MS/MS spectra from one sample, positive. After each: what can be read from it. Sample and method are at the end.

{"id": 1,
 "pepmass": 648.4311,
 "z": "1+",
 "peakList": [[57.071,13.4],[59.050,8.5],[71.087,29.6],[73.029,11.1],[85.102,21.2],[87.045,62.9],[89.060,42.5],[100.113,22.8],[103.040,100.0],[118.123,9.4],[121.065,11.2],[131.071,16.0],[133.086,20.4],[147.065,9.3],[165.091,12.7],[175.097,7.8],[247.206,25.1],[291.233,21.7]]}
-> The ion is C33H62NO11+. Retention 15.0 min.
Peak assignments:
- 57.071 C4H9+
- 59.050 C3H7O+
- 71.087 C5H11+
- 73.029 C3H5O2+
- 85.102 C6H13+
- 87.045 C4H7O2+
- 89.060 C4H9O2+
- 103.040 C4H7O3+
- 121.065 C8H9O+
- 131.071 C6H11O3+
- 133.086 C6H13O3+
- 147.065 C6H11O4+
- 165.091 C10H13O2+
- 175.097 C8H15O4+
- 247.206 C17H27O+
- 291.233 C19H31O2+

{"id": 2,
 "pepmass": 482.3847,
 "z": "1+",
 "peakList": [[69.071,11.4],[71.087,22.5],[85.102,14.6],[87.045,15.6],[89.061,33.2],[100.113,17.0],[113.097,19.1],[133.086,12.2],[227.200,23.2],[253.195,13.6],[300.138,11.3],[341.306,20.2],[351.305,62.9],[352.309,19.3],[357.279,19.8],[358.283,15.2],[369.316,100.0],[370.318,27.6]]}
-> Likely formula C28H48O5 ([M+NH4]+, ion C28H52NO5+). Retention 15.2 min.
Peak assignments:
- 69.071 C5H9+
- 71.087 C5H11+
- 85.102 C6H13+
- 87.045 C4H7O2+
- 113.097 C7H13O+
- 227.200 C14H27O2+
- 253.195 C19H25+
- 341.306 C21H41O3+ (C7H11NO2 lost)
- 351.305 C26H39+ (C2H13NO5 lost)
- 369.316 C26H41O+ (C2H11NO4 lost)

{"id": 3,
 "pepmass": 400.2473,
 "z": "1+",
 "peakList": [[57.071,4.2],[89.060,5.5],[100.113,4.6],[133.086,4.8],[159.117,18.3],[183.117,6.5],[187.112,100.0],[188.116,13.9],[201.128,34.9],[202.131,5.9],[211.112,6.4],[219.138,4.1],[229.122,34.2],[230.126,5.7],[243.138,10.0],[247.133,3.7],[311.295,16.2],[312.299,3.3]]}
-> Likely formula C24H30O4 ([M+NH4]+, ion C24H34NO4+). Retention 14.8 min.
Peak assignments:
- 57.071 C4H9+
- 159.117 C12H15+
- 183.117 C14H15+
- 187.112 C13H15O+
- 201.128 C14H17O+ (C10H17NO3 lost)
- 211.112 C15H15O+ (C9H19NO3 lost)
- 219.138 C14H19O2+ (C10H15NO2 lost)
- 229.122 C15H17O2+ (C9H17NO2 lost)
- 243.138 C16H19O2+ (C8H15NO2 lost)

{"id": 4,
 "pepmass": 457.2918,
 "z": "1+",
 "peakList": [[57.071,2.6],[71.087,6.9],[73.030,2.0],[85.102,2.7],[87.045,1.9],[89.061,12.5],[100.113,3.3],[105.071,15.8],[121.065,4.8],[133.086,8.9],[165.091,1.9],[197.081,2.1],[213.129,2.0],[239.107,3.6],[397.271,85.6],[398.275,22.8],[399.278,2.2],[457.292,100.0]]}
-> Likely formula C26H42O5 ([M+Na]+, ion C26H42NaO5+). Retention 14.9 min.
Peak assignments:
- 71.087 C5H11+
- 105.071 C8H9+
- 121.065 C8H9O+
- 239.107 C16H15O2+
- 397.271 C24H38NaO3+ (C2H4O2 lost)
- 457.292 C26H42NaO5+ (precursor)

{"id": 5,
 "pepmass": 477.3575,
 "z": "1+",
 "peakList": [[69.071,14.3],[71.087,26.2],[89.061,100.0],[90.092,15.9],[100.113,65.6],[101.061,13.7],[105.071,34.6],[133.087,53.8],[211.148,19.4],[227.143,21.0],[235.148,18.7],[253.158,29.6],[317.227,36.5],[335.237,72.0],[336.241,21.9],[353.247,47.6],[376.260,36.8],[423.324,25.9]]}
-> Likely formula C29H48O5 ([M+H]+, ion C29H49O5+). Retention 15.1 min.
Peak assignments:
- 69.071 C5H9+
- 71.087 C5H11+
- 101.061 C5H9O2+
- 105.071 C8H9+
- 211.148 C16H19+
- 227.143 C16H19O+
- 235.148 C18H19+
- 253.158 C18H21O+
Ranked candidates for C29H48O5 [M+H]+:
- CC(C)C(C)OC(=O)CCC(C)C1CCC2C3C(=O)CC4CC(O)CCC4(C)C3CC(O)C12C (0.11)
- CCCCCOC(=O)CCC(C)C1CCC2C3C(=O)CC4CC(O)CCC4(C)C3CC(O)C12C (in silico) (0.03)
- not listed (0.86)

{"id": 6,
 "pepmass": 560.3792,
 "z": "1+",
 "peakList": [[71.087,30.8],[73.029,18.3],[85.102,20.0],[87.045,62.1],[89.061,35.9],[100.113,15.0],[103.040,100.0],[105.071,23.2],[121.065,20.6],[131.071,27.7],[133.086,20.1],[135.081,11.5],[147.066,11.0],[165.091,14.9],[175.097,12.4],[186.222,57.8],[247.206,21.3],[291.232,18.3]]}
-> The ion is C29H54NO9+. Retention 15.1 min.
Peak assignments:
- 71.087 C5H11+
- 73.029 C3H5O2+
- 85.102 C6H13+
- 87.045 C4H7O2+
- 89.061 C4H9O2+
- 103.040 C4H7O3+
- 105.071 C8H9+
- 121.065 C8H9O+
- 131.071 C6H11O3+
- 133.086 C6H13O3+
- 135.081 C9H11O+
- 147.066 C6H11O4+
- 165.091 C10H13O2+
- 175.097 C8H15O4+
- 186.222 C12H28N+
- 247.206 C17H27O+
- 291.232 C19H31O2+

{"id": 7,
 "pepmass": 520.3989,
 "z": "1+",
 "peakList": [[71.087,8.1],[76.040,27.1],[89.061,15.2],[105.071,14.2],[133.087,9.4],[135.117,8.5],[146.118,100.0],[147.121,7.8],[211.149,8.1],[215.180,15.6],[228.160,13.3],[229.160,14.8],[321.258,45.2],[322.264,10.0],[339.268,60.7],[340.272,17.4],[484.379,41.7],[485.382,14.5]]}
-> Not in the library, but it fragments like Ile-DCA (CCC(C)C(NC(=O)CCC(C)C1CCC2C3CCC4CC(O)CCC4(C)C3CC(O)C12C)C(=O)O) offset by +14.0157 = +CH2. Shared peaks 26, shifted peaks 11. So [M+H]+ of C31H53NO5. Probably one more CH2 (methylated form or homolog); the site is not known. The link is tentative. Retention 14.9 min.
Peak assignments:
- 105.071 C8H9+
- 135.117 C10H15+
- 146.118 C7H16NO2+
- 211.149 C16H19+
- 215.180 C16H23+
- 228.160 C12H22NO3+
- 229.160 C16H21O+
- 484.379 C31H50NO3+ (2 H2O lost)

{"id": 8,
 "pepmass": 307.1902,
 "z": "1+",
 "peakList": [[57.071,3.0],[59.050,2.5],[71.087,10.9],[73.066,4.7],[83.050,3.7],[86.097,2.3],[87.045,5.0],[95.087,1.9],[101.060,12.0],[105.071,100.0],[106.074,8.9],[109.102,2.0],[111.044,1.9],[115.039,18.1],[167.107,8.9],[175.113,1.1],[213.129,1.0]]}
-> Likely formula C18H26O4 ([M+H]+, ion C18H27O4+). Retention 15.0 min.
Peak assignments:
- 71.087 C5H11+
- 73.066 C4H9O+
- 87.045 C4H7O2+
- 101.060 C5H9O2+
- 105.071 C8H9+
- 115.039 C5H7O3+ (C13H20O lost)
- 167.107 C10H15O2+ (C8H12O2 lost)

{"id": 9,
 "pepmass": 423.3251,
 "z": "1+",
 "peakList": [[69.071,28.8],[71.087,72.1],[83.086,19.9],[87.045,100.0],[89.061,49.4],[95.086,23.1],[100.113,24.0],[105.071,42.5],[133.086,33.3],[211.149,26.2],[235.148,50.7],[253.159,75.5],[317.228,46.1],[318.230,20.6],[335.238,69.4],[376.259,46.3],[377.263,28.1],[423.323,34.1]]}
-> The ion is C29H43O2+. Another ion of the same compound would help confirm this. Retention 15.0 min.
Peak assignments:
- 69.071 C5H9+
- 71.087 C5H11+
- 83.086 C6H11+
- 87.045 C4H7O2+
- 95.086 C7H11+
- 105.071 C8H9+
- 211.149 C16H19+
- 235.148 C18H19+ (C11H24O2 lost)
- 253.159 C18H21O+ (C11H22O lost)
- 335.238 C24H31O+ (C5H12O lost)
- 423.323 C29H43O2+ (precursor)

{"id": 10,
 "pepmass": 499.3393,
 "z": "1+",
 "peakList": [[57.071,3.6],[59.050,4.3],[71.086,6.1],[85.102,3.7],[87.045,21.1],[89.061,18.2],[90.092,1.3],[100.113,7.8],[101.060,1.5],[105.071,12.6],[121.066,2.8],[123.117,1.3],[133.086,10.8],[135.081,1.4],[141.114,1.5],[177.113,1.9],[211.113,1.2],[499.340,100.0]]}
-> Likely formula C29H48O5 ([M+Na]+, ion C29H48NaO5+). Class: Steroids and steroid derivatives. Another ion of the same compound would help confirm this. Retention 15.0 min.
Peak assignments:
- 71.086 C5H11+
- 85.102 C6H13+
- 87.045 C4H7O2+
- 101.060 C5H9O2+
- 105.071 C8H9+
- 121.066 C8H9O+
- 123.117 C9H15+
- 135.081 C9H11O+
- 211.113 C15H15O+
- 499.340 C29H48NaO5+ (precursor)

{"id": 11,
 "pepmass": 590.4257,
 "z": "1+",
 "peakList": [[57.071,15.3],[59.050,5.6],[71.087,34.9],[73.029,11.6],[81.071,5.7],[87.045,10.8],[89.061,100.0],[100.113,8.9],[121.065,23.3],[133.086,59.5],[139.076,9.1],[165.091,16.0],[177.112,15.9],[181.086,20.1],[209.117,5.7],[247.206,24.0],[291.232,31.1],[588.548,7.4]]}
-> The ion is C31H60NO9+. Class: Phenol ethers. Retention 15.0 min.
Peak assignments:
- 57.071 C4H9+
- 59.050 C3H7O+
- 71.087 C5H11+
- 73.029 C3H5O2+
- 81.071 C6H9+
- 87.045 C4H7O2+
- 121.065 C8H9O+
- 139.076 C8H11O2+
- 165.091 C10H13O2+
- 181.086 C10H13O3+
- 209.117 C12H17O3+
- 247.206 C17H27O+
- 291.232 C19H31O2+

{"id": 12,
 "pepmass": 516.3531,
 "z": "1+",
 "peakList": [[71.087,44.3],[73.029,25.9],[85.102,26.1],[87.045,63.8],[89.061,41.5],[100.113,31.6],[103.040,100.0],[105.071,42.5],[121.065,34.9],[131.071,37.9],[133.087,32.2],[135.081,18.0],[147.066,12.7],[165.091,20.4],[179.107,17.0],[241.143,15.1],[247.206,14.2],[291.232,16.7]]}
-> The ion is C27H50NO8+. Retention 15.2 min.
Peak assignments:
- 71.087 C5H11+
- 73.029 C3H5O2+
- 85.102 C6H13+
- 87.045 C4H7O2+
- 103.040 C4H7O3+
- 105.071 C8H9+
- 121.065 C8H9O+
- 131.071 C6H11O3+
- 135.081 C9H11O+
- 147.066 C6H11O4+
- 165.091 C10H13O2+
- 179.107 C11H15O2+
- 241.143 C13H21O4+
- 247.206 C17H27O+
- 291.232 C19H31O2+

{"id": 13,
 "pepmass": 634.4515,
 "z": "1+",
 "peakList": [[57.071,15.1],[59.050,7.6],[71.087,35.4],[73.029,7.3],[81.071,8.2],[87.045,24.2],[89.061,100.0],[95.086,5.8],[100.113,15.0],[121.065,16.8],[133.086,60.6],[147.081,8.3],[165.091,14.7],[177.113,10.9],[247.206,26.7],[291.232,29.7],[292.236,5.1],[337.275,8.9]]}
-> [M+NH4]+ of C33H60O10: Nonoxynol-9, CCCCCCCCCc1ccc(OCCOCCOCCOCCOCCOCCOCCOCCOCCO)cc1, or an isomer much like it. Retention 14.9 min.
Peak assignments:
- 57.071 C4H9+
- 59.050 C3H7O+
- 71.087 C5H11+
- 73.029 C3H5O2+
- 81.071 C6H9+
- 87.045 C4H7O2+
- 89.061 C4H9O2+
- 95.086 C7H11+
- 121.065 C8H9O+
- 133.086 C6H13O3+
- 147.081 C10H11O+
- 165.091 C10H13O2+
- 177.113 C8H17O4+
- 247.206 C17H27O+
- 291.232 C19H31O2+
- 337.275 C21H37O3+
Ranked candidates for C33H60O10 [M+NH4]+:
- Nonoxynol-9, CCCCCCCCCc1ccc(OCCOCCOCCOCCOCCOCCOCCOCCOCCO)cc1 (0.46)
- CCC(C)CC(C)(CC)c1ccc(OCCOCCOCCOCCOCCOCCOCCOCCOCCO)cc1 (0.07)
- CCC(C)CCC(CC)c1ccc(OCCOCCOCCOCCOCCOCCOCCOCCOCCO)cc1 (0.05)
- CCCCCCC(C)(C)c1ccc(OCCOCCOCCOCCOCCOCCOCCOCCOCCO)cc1 (0.04)
- not listed (0.38)

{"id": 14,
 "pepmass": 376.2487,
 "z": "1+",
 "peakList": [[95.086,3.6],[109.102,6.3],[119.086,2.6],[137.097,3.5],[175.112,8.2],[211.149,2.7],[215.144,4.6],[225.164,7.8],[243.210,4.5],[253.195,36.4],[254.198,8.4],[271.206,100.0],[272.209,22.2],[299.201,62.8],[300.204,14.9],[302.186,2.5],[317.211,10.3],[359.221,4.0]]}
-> Likely formula C22H30O4 ([M+NH4]+, ion C22H34NO4+). Class: Prenol lipids. Retention 15.1 min.
Peak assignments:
- 109.102 C8H13+
- 175.112 C12H15O+
- 215.144 C15H19O+ (C7H15NO3 lost)
- 225.164 C17H21+ (C5H13NO4 lost)
- 243.210 C18H27+ (C4H7NO4 lost)
- 253.195 C19H25+ (C3H9NO4 lost)
- 271.206 C19H27O+ (C3H7NO3 lost)
- 299.201 C20H27O2+ (C2H7NO2 lost)
- 317.211 C20H29O3+ (C2H5NO lost)

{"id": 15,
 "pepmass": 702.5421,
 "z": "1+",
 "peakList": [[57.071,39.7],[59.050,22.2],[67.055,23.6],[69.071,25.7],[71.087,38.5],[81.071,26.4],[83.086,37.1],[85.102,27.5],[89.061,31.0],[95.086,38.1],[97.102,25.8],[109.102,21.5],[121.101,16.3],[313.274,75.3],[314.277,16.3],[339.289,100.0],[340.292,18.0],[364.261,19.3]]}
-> The ion is C39H77NO7P+. Class: Glycerophospholipids. Retention 14.8 min.
Peak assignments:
- 57.071 C4H9+
- 59.050 C3H7O+
- 67.055 C5H7+
- 69.071 C5H9+
- 71.087 C5H11+
- 81.071 C6H9+
- 83.086 C6H11+
- 85.102 C6H13+
- 95.086 C7H11+
- 97.102 C7H13+
- 109.102 C8H13+
- 121.101 C9H13+
- 313.274 C19H37O3+
- 339.289 C21H39O3+
- 364.261 C18H39NO4P+

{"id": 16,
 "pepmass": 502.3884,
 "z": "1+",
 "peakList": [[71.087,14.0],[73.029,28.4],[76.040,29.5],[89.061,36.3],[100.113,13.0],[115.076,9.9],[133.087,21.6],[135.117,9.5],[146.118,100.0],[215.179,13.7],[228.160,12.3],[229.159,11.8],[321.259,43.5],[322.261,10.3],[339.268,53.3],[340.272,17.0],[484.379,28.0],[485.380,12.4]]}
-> Level 3: related to the [M+H-H2O]+ ion of Ile-DCA, CCC(C)C(NC(=O)CCC(C)C1CCC2C3CCC4CC(O)CCC4(C)C3CC(O)C12C)C(=O)O, with +CH2 (+14.0157 Da). (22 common, 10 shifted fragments) Ion formula C31H52NO4+. Treat the relationship as a lead only. Retention 14.9 min.
Peak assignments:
- 100.113 C6H14N+
- 135.117 C10H15+
- 146.118 C7H16NO2+
- 215.179 C16H23+
- 228.160 C12H22NO3+
- 229.159 C16H21O+
- 339.268 C24H35O+ (C7H17NO3 lost)
- 484.379 C31H50NO3+ (H2O lost)

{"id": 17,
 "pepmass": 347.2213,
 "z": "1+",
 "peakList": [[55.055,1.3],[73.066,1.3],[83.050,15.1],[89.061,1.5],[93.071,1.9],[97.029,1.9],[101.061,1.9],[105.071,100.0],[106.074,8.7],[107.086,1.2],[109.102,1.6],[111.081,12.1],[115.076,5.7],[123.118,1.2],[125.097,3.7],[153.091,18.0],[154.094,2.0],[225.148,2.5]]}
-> Likely formula C21H30O4 ([M+H]+, ion C21H31O4+). Retention 15.1 min.
Peak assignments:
- 83.050 C5H7O+
- 105.071 C8H9+
- 111.081 C7H11O+
- 115.076 C6H11O2+
- 153.091 C9H13O2+ (C12H18O2 lost)

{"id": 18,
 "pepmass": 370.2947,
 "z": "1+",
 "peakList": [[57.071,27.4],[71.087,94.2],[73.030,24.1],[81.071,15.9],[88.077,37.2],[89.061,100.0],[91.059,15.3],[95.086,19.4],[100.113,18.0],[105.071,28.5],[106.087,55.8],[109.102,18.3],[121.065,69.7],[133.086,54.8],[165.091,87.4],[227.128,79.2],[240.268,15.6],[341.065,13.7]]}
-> The ion is C21H40NO4+. Retention 15.2 min.
Peak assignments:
- 57.071 C4H9+
- 71.087 C5H11+
- 73.030 C3H5O2+
- 81.071 C6H9+
- 95.086 C7H11+
- 105.071 C8H9+
- 109.102 C8H13+
- 121.065 C8H9O+
- 165.091 C10H13O2+
- 227.128 C12H19O4+ (C9H21N lost)

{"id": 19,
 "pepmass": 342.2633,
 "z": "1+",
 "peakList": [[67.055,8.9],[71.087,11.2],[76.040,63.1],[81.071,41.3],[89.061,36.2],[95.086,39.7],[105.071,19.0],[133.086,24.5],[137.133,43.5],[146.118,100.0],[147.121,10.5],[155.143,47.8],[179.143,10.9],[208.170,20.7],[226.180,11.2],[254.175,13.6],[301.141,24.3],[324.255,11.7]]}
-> The ion is C19H36NO4+. Retention 14.8 min.
Peak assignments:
- 67.055 C5H7+
- 71.087 C5H11+
- 76.040 C2H6NO2+
- 81.071 C6H9+
- 95.086 C7H11+
- 105.071 C8H9+
- 137.133 C10H17+
- 146.118 C7H16NO2+ (C12H20O2 lost)
- 155.143 C10H19O+ (C9H17NO3 lost)
- 179.143 C12H19O+ (C7H17NO3 lost)
- 208.170 C13H22NO+ (C6H14O3 lost)
- 226.180 C13H24NO2+ (C6H12O2 lost)
- 254.175 C14H24NO3+ (C5H12O lost)
- 324.255 C19H34NO3+ (H2O lost)

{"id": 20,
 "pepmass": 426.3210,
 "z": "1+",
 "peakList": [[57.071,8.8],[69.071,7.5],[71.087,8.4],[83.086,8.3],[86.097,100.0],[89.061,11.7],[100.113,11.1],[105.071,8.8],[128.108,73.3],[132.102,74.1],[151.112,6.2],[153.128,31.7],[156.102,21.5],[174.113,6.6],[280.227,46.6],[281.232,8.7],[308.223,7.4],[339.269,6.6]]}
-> Tentative composition C24H44NO5+. Retention 14.8 min.
Peak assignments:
- 57.071 C4H9+
- 69.071 C5H9+
- 71.087 C5H11+
- 83.086 C6H11+
- 86.097 C5H12N+
- 100.113 C6H14N+
- 105.071 C8H9+
- 128.108 C7H14NO+
- 132.102 C6H14NO2+
- 151.112 C10H15O+
- 153.128 C10H17O+
- 156.102 C8H14NO2+
- 174.113 C8H16NO3+
- 280.227 C17H30NO2+ (C7H14O3 lost)
- 308.223 C18H30NO3+ (C6H14O2 lost)

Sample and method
Species: Fusarium fujikuroi
Acquired on: Q Exactive
Material: culture extract
Medium: low-nitrogen ICI medium (6 mM NH4NO3)
Treatment: unconditioned medium control
Dataset: Fusarium
Keywords: Co-Culture 10% ICI 100% ICI
